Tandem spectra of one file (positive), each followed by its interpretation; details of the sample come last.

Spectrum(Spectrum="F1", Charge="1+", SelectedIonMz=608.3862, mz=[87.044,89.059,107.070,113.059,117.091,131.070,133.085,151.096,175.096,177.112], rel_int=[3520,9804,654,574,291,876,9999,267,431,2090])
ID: Level 3: C26H54O14 | [M+NH4]+ | HO-PEG13-OH or isomer | OCCOCCOCCOCCOCCOCCOCCOCCOCCOCCOCCOCCOCCO. Retention time: 228 s.
Peak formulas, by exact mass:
  m/z 177.112 C8H17O4+
  m/z 133.085 C6H13O3+
  m/z 117.091 C6H13O2+
  m/z 89.059 C4H9O2+
  m/z 87.044 C4H7O2+

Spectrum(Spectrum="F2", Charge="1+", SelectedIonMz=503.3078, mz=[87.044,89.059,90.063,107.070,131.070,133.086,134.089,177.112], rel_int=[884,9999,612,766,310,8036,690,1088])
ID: Putatively undecaethylene glycol (C22H46O12, [M+H]+): O(CCOCCOCCOCCOCCO)CCOCCOCCOCCOCCOCCO. Retention time: 231 s.
Peak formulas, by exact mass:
  m/z 177.112 C8H17O4+
  m/z 133.086 C6H13O3+
  m/z 131.070 C6H11O3+
  m/z 107.070 C4H11O3+
  m/z 89.059 C4H9O2+
  m/z 87.044 C4H7O2+

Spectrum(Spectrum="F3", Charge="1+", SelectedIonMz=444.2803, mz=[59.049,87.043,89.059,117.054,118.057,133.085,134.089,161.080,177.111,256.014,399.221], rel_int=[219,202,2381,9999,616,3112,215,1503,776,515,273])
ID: Ion C19H42NO10+, likely [M+NH4]+ of C19H38O10; structure open. Class: Carboxylic acids and derivatives. Estimated probability 0.95. Retention time: 235 s.
Chance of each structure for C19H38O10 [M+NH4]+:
  CCOC(=O)CCOCCOCCOCCOCCOCCOCCOCCO (0.30)
  CCOCCOCCOCCOCCOCCOCCOCCOCC(=O)OC (0.22)
  other (0.48)
Peak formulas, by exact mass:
  m/z 177.111 C8H17O4+
  m/z 161.080 C7H13O4+
  m/z 133.085 C6H13O3+
  m/z 117.054 C5H9O3+
  m/z 89.059 C4H9O2+

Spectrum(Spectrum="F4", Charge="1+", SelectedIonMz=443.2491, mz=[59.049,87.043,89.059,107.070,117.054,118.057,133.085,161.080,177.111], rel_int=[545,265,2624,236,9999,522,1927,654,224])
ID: Ion C19H39O11+, likely [M+H]+ of C19H38O11; structure open. Class: Carboxylic acids and derivatives. Estimated probability 0.99. Retention time: 247 s.
Chance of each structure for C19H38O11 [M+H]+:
  COC(=O)COCCOCCOCCOCCOCCOCCOCCOCCO (0.43)
  O=C(O)CCOCCOCCOCCOCCOCCOCCOCCOCCO (0.10)
  other (0.47)
Peak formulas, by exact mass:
  m/z 161.080 C7H13O4+
  m/z 133.085 C6H13O3+
  m/z 117.054 C5H9O3+
  m/z 89.059 C4H9O2+
  m/z 59.049 C3H7O+

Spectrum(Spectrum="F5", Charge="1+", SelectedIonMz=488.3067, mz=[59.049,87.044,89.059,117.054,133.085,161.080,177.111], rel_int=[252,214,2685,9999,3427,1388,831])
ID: Ion C21H46NO11+, likely [M+NH4]+ of C21H42O11; structure open. Class: Carboxylic acids and derivatives. Estimated probability 1.00. Retention time: 247 s.
Chance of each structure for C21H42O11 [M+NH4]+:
  CCOCCOCCOCCOCCOCCOCCOCCOCCOCC(=O)OC (0.40)
  CCOC(=O)CCOCCOCCOCCOCCOCCOCCOCCOCCO (0.25)
  other (0.35)
Peak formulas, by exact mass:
  m/z 177.111 C8H17O4+
  m/z 161.080 C7H13O4+
  m/z 133.085 C6H13O3+
  m/z 117.054 C5H9O3+
  m/z 89.059 C4H9O2+

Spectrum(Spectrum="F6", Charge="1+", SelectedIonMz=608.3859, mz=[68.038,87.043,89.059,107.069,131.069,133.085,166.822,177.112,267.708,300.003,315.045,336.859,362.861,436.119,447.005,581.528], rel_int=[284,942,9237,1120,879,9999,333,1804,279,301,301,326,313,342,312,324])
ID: Best structure, with high confidence: HO-PEG13-OH, OCCOCCOCCOCCOCCOCCOCCOCCOCCOCCOCCOCCOCCO (C26H54O14, [M+NH4]+). Class: Organooxygen compounds. Estimated probability 0.95. Retention time: 249 s.
Chance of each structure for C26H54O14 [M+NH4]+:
  HO-PEG13-OH, OCCOCCOCCOCCOCCOCCOCCOCCOCCOCCOCCOCCOCCO (0.95)
  other (0.05)
Peak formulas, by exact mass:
  m/z 177.112 C8H17O4+
  m/z 133.085 C6H13O3+
  m/z 131.069 C6H11O3+
  m/z 107.069 C4H11O3+
  m/z 89.059 C4H9O2+
  m/z 87.043 C4H7O2+

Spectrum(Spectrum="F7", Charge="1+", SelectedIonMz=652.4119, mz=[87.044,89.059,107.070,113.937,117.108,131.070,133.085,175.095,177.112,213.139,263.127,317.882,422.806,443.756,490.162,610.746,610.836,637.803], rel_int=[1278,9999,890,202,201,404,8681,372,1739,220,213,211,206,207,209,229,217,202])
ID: Formula C28H58O15, ion [M+NH4]+. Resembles HO-PEG14-OH (O(CCOCCOCCOCCO)CCOCCOCCOCCOCCOCCOCCOCCOCCOCCO) but not peak for peak; possibly an isomer. Retention time: 257 s.
Peak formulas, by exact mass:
  m/z 177.112 C8H17O4+
  m/z 175.095 C8H15O4+
  m/z 133.085 C6H13O3+
  m/z 131.070 C6H11O3+
  m/z 89.059 C4H9O2+
  m/z 87.044 C4H7O2+

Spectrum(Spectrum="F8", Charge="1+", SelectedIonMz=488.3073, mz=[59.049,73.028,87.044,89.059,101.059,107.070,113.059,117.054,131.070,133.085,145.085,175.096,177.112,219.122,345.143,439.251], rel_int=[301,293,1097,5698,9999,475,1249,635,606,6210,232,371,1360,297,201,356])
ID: Ion C21H46NO11+, likely [M+NH4]+ of C21H42O11; structure open. Estimated probability 0.97. Retention time: 289 s.
Peak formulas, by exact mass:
  m/z 177.112 C8H17O4+
  m/z 133.085 C6H13O3+
  m/z 131.070 C6H11O3+
  m/z 117.054 C5H9O3+
  m/z 113.059 C6H9O2+
  m/z 107.070 C4H11O3+
  m/z 101.059 C5H9O2+
  m/z 89.059 C4H9O2+
  m/z 87.044 C4H7O2+

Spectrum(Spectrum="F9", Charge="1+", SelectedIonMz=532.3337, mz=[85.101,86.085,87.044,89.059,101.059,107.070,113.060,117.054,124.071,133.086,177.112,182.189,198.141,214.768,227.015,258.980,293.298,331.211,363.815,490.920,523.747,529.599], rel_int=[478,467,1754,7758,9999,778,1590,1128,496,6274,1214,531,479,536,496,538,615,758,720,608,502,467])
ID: Ion C23H50NO12+, likely [M+NH4]+ of C23H46O12; structure open. Estimated probability 0.93. Retention time: 298 s.
Chance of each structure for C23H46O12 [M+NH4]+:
  COC(=O)CCCOCCOCCOCCOCCOCCOCCOCCOCCOCCO (in silico) (0.04)
  CCOC(=O)CCOCCOCCOCCOCCOCCOCCOCCOCCOCCO (0.04)
  OCCOCCOCCOCCOCCOCCOCCOCCOCCOCCOCC1CO1 (0.03)
  other (0.89)
Peak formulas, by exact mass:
  m/z 182.189 C12H24N+
  m/z 177.112 C8H17O4+
  m/z 133.086 C6H13O3+
  m/z 117.054 C5H9O3+
  m/z 113.060 C6H9O2+
  m/z 107.070 C4H11O3+
  m/z 101.059 C5H9O2+
  m/z 89.059 C4H9O2+
  m/z 87.044 C4H7O2+
  m/z 85.101 C6H13+

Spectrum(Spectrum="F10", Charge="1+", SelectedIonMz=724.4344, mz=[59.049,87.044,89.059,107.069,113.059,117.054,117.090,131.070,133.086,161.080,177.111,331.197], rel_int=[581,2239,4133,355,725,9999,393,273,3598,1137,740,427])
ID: Ion C31H66NO17+, likely [M+NH4]+ of C31H62O17; structure open. Estimated probability 0.96. Retention time: 299 s.
Chance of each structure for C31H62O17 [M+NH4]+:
  COC(=O)COCCOCCOCCOCCOCCOCCOCCOCCOCCOCCOCCOCCOCCOCCO (0.44)
  O=C(O)CCOCCOCCOCCOCCOCCOCCOCCOCCOCCOCCOCCOCCOCCOCCO (0.09)
  other (0.47)
Peak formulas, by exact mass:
  m/z 177.111 C8H17O4+
  m/z 161.080 C7H13O4+
  m/z 133.086 C6H13O3+
  m/z 117.054 C5H9O3+
  m/z 113.059 C6H9O2+
  m/z 89.059 C4H9O2+
  m/z 87.044 C4H7O2+
  m/z 59.049 C3H7O+

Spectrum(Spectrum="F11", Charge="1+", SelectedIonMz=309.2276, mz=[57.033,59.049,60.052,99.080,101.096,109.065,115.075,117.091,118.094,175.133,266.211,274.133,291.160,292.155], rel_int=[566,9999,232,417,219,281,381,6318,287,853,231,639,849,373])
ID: Ion C15H33O6+, likely [M+H]+ of C15H32O6; structure open. Class: Organooxygen compounds. Estimated probability 0.98. Retention time: 299 s.
Chance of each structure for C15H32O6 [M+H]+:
  PPG (5), CC(O)COC(C)COC(C)COC(C)COC(C)CO (0.30)
  CC(O)COCC(C)OC(C)COCC(C)OC(C)CO (0.04)
  CC(O)COC(C)COCC(C)OCC(C)OCC(C)O (0.04)
  other (0.62)
Peak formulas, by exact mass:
  m/z 175.133 C9H19O3+
  m/z 117.091 C6H13O2+
  m/z 99.080 C6H11O+
  m/z 59.049 C3H7O+
  m/z 57.033 C3H5O+

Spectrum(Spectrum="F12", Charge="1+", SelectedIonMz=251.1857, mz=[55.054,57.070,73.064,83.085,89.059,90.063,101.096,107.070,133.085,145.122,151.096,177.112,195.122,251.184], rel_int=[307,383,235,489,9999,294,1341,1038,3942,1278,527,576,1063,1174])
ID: Neutral formula C12H26O5 ([M+H]+); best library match Tetraethyleneglycol monobutyl ether, SMILES CCCCOCCOCCOCCOCCO. Retention time: 304 s.
Peak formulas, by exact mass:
  m/z 251.184 C12H27O5+ precursor
  m/z 195.122 C8H19O5+ (C4H8 lost)
  m/z 177.112 C8H17O4+ (C4H10O lost)
  m/z 151.096 C6H15O4+
  m/z 145.122 C8H17O2+
  m/z 133.085 C6H13O3+
  m/z 107.070 C4H11O3+
  m/z 101.096 C6H13O+
  m/z 89.059 C4H9O2+
  m/z 83.085 C6H11+
  m/z 73.064 C4H9O+
  m/z 57.070 C4H9+
  m/z 55.054 C4H7+

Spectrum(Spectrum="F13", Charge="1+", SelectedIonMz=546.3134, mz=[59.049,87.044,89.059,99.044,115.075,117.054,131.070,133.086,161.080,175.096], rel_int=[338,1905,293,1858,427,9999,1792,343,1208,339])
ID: Ion C23H48NO13+, likely [M+NH4]+ of C23H44O13; structure open. Class: Carboxylic acids and derivatives. Estimated probability 0.99. Retention time: 322 s.
Chance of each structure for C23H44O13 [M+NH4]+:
  COC(=O)CCOCCOCCOCCOCCOCCOCCOCCOCCOCCC(=O)O (0.18)
  COC(=O)CCOCCOCCOCCOCCOCCOCCOCCOCCOCC(=O)OC (0.06)
  other (0.76)
Peak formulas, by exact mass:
  m/z 161.080 C7H13O4+
  m/z 131.070 C6H11O3+
  m/z 117.054 C5H9O3+
  m/z 115.075 C6H11O2+
  m/z 99.044 C5H7O2+
  m/z 87.044 C4H7O2+

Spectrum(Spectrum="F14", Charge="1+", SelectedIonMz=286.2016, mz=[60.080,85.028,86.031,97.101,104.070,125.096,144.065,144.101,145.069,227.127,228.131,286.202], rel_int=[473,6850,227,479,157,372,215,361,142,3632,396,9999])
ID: The ion is C15H28NO4+. Estimated probability 1.00. Retention time: 323 s.
Peak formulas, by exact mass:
  m/z 286.202 C15H28NO4+ precursor
  m/z 227.127 C12H19O4+ (C3H9N lost)
  m/z 144.101 C7H14NO2+
  m/z 125.096 C8H13O+
  m/z 97.101 C7H13+
  m/z 85.028 C4H5O2+
  m/z 60.080 C3H10N+

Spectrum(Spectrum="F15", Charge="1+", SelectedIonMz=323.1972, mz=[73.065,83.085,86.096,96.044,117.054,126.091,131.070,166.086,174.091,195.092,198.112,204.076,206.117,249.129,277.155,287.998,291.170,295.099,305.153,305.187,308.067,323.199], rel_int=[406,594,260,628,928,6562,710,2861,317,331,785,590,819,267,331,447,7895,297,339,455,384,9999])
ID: Unknown. Retention time: 329 s.

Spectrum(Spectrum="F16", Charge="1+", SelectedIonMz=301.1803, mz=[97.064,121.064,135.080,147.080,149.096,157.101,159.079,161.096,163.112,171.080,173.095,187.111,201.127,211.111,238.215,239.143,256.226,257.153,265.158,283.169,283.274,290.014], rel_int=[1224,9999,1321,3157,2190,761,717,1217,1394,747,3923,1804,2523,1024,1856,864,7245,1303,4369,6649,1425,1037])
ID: Ion C19H25O3+, likely [M+H]+ of C19H24O3; structure open. Estimated probability 0.94. Retention time: 335 s.
Chance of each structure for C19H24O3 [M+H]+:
  CC12C=CC(=O)C=C1CCC1C2C(O)CC2(C)C(=O)CCC12 (0.19)
  Testolactone, CC12CCC3C(CCC4=CC(=O)C=CC43C)C1CCC(=O)O2 (0.07)
  14-Hydroxyandrosta-1,4-diene-3,17-dione, CC12C=CC(=O)C=C1CCC1C2CCC2(C)C(=O)CCC12O (0.06)
  CC12C=CC(=O)C=C1CCC1C2CC(O)C2(C)C(=O)CCC12 (0.03)
  other (0.65)
Peak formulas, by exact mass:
  m/z 283.169 C19H23O2+ (H2O lost)
  m/z 265.158 C19H21O+ (2 H2O lost)
  m/z 257.153 C17H21O2+ (C2H4O lost)
  m/z 239.143 C17H19O+ (C2H6O2 lost)
  m/z 211.111 C15H15O+ (C4H10O2 lost)
  m/z 201.127 C14H17O+
  m/z 187.111 C13H15O+
  m/z 173.095 C12H13O+
  m/z 171.080 C12H11O+
  m/z 163.112 C11H15O+
  m/z 161.096 C11H13O+
  m/z 159.079 C11H11O+
  m/z 157.101 C12H13+
  m/z 149.096 C10H13O+
  m/z 147.080 C10H11O+
  m/z 135.080 C9H11O+
  m/z 121.064 C8H9O+
  m/z 97.064 C6H9O+

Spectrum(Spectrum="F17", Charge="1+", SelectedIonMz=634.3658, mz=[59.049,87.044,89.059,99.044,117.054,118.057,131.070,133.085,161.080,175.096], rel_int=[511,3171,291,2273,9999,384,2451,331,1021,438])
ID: Ion C27H56NO15+, likely [M+NH4]+ of C27H52O15; structure open. Class: Carboxylic acids and derivatives. Estimated probability 0.98. Retention time: 336 s.
Chance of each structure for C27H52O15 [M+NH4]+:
  COC(=O)CCOCCOCCOCCOCCOCCOCCOCCOCCOCCOCCOCCC(=O)O (0.23)
  COC(=O)CCOCCOCCOCCOCCOCCOCCOCCOCCOCCOCCOCC(=O)OC (0.20)
  CC(=O)OCCOCCOCCOCCOCCOCCOCCOCCOCCOCCOCCOCCC(=O)O (0.06)
  other (0.51)
Peak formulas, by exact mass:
  m/z 175.096 C8H15O4+
  m/z 161.080 C7H13O4+
  m/z 131.070 C6H11O3+
  m/z 117.054 C5H9O3+
  m/z 99.044 C5H7O2+
  m/z 87.044 C4H7O2+
  m/z 59.049 C3H7O+

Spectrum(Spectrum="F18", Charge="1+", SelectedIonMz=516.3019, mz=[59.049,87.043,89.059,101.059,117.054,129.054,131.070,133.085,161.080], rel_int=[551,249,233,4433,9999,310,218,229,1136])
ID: Ion C22H46NO12+, likely [M+NH4]+ of C22H42O12; structure open. Estimated probability 0.98. Retention time: 339 s.
Chance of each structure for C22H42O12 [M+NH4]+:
  CCOC(=O)CCOCCOCCOCCOCCOCCOCCOCCOCC(=O)OC (0.06)
  COC(=O)COCCOCCOCCOCCOCCOCCOCCOCCOCC(C)=O (in silico) (0.05)
  COC(=O)CCCOCCOCCOCCOCCOCCOCCOCCOCC(=O)OC (in silico) (0.03)
  other (0.86)
Peak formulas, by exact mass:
  m/z 161.080 C7H13O4+
  m/z 117.054 C5H9O3+
  m/z 101.059 C5H9O2+
  m/z 59.049 C3H7O+

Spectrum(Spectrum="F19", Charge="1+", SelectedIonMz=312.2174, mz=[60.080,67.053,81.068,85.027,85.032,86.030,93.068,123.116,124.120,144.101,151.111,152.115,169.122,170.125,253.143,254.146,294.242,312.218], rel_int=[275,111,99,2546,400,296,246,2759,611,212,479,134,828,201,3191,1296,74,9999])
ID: acylcarnitine; CAR 10:2; C17H29NO4; [M+H]+. Retention time: 349 s.
Peak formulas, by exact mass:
  m/z 312.218 C17H30NO4+ precursor
  m/z 253.143 C14H21O4+ (C3H9N lost)
  m/z 169.122 C10H17O2+
  m/z 151.111 C10H15O+
  m/z 144.101 C7H14NO2+
  m/z 123.116 C9H15+

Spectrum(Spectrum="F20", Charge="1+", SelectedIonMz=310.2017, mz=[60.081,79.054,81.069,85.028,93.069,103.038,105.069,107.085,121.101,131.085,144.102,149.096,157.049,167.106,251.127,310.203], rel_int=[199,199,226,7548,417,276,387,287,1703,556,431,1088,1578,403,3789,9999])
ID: Lipid: CAR 10:3 (C17H27NO4, [M+H]+). Retention time: 350 s.
Peak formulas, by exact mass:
  m/z 310.203 C17H28NO4+ precursor
  m/z 251.127 C14H19O4+ (C3H9N lost)
  m/z 167.106 C10H15O2+
  m/z 157.049 C7H9O4+
  m/z 149.096 C10H13O+
  m/z 144.102 C7H14NO2+
  m/z 131.085 C10H11+
  m/z 121.101 C9H13+
  m/z 105.069 C8H9+
  m/z 93.069 C7H9+
  m/z 85.028 C4H5O2+

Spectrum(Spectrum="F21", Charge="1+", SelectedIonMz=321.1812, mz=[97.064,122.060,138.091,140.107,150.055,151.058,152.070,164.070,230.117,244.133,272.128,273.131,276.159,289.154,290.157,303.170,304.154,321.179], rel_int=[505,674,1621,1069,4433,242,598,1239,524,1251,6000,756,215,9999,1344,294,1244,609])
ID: Ion C17H25N2O4+, likely [M+H]+ of C17H24N2O4; structure open. Estimated probability 0.86. Retention time: 353 s.
Peak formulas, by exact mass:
  m/z 321.179 C17H25N2O4+ precursor
  m/z 304.154 C17H22NO4+ (NH3 lost)
  m/z 289.154 C16H21N2O3+ (CH4O lost)
  m/z 272.128 C16H18NO3+ (CH7NO lost)
  m/z 244.133 C15H18NO2+ (C2H7NO2 lost)
  m/z 230.117 C14H16NO2+ (C3H9NO2 lost)
  m/z 164.070 C9H10NO2+
  m/z 152.070 C8H10NO2+
  m/z 150.055 C8H8NO2+
  m/z 140.107 C8H14NO+
  m/z 138.091 C8H12NO+
  m/z 122.060 C7H8NO+
  m/z 97.064 C6H9O+

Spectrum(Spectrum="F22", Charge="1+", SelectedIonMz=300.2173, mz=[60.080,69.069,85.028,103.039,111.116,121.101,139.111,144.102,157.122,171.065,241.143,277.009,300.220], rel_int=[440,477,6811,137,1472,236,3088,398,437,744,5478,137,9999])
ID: Lipid: CAR 9:1 (C16H29NO4, [M+H]+). The chain is known only by its carbons and double bonds. Retention time: 357 s.
Peak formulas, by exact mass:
  m/z 241.143 C13H21O4+ (C3H9N lost)
  m/z 171.065 C8H11O4+
  m/z 157.122 C9H17O2+
  m/z 144.102 C7H14NO2+
  m/z 139.111 C9H15O+
  m/z 111.116 C8H15+
  m/z 85.028 C4H5O2+
  m/z 69.069 C5H9+
  m/z 60.080 C3H10N+

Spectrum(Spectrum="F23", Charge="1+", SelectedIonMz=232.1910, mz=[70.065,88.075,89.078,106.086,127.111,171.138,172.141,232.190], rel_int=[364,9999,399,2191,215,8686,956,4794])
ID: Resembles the [M+H]+ spectrum of Lauryl diethanolamide (CCCCCCCCCCCC(=O)N(CCO)CCO, m/z 288.2533); the precursor differs by -C4H8. So [M+H]+ of C12H25NO3. Most simply C4H8 fewer (shorter chain), position undetermined. The scaffold is a hypothesis. Retention time: 360 s.
Peak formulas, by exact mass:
  m/z 232.190 C12H26NO3+ precursor
  m/z 171.138 C10H19O2+ (C2H7NO lost)
  m/z 127.111 C8H15O+
  m/z 106.086 C4H12NO2+
  m/z 88.075 C4H10NO+
  m/z 70.065 C4H8N+

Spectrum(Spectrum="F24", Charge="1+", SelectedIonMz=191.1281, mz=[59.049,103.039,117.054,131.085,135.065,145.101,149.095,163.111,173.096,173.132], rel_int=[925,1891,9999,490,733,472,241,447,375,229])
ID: Ion C9H19O4+, likely [M+H]+ of C9H18O4; structure open. Estimated probability 0.95. Retention time: 368 s.
Peak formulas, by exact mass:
  m/z 135.065 C5H11O4+ (C4H8 lost)
  m/z 117.054 C5H9O3+ (C4H10O lost)
  m/z 103.039 C4H7O3+ (C5H12O lost)
  m/z 59.049 C3H7O+

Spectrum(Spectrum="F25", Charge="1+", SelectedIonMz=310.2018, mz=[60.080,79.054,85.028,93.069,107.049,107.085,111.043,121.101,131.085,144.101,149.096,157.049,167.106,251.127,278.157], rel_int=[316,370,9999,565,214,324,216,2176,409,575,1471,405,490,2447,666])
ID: CAR 10:3, C17H27NO4, [M+H]+; acylcarnitine by its class-specific fragments. Retention time: 370 s.
Peak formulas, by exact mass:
  m/z 251.127 C14H19O4+ (C3H9N lost)
  m/z 167.106 C10H15O2+
  m/z 157.049 C7H9O4+
  m/z 149.096 C10H13O+
  m/z 144.101 C7H14NO2+
  m/z 131.085 C10H11+
  m/z 121.101 C9H13+
  m/z 93.069 C7H9+
  m/z 85.028 C4H5O2+

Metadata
Source given for the study: environmental samples
Instrument: LTQ Orbitrap Elite
Setting: river water (Tijuana River)
Method: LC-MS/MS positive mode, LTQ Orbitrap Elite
Latitude and longitude as deposited: 32.55 N, 117.08 W
Site: Tijuana River
Extract: PPL solid-phase extraction
Material: seawater or river water
Dataset: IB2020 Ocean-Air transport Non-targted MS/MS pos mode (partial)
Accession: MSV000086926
